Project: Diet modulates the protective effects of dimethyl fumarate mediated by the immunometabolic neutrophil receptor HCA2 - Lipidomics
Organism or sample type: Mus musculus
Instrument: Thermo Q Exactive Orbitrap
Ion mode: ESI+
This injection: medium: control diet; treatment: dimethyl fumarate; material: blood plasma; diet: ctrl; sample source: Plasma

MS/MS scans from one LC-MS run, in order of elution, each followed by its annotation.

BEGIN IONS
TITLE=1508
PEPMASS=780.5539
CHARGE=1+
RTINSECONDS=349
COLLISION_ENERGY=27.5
184.0739 100 C5H15NO4P+
91.9510 13
86.0967 8 C5H12N+
89.0602 7
146.9824 5
309.2833 4
751.7009 4
125.0005 3
219.8145 3
618.7779 3
END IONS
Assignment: Ion C44H79NO8P+, likely [M+H]+ of C44H78NO8P; structure open. Likely class: Glycerophospholipids.

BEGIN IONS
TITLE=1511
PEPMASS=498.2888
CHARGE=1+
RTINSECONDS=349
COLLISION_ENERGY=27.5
126.0226 100 C2H8NO3S+
355.2639 21 C24H35O2+
480.2789 21 C26H42NO5S+ loss of H2O
337.2496 17
91.9532 15
104.1078 13 C5H14NO+
462.2701 13 C26H40NO4S+ loss of 2 H2O
159.1180 10 C12H15+
91.9482 9
236.9620 8
184.0741 8
96.0430 8
257.7177 8
287.0710 8
283.8878 7
72.0925 7
96.9939 6
64.0533 6
END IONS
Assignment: Composition C26H44NO6S+; not identified further. Likely class: Steroids and steroid derivatives.

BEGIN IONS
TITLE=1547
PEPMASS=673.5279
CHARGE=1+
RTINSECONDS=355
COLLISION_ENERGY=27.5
184.0740 100 C5H15NO4P+
91.9508 7
86.0967 3
END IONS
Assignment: SM 32:2;O2, C37H73N2O6P, [M+H]+; sphingomyelin by its class-specific fragments.
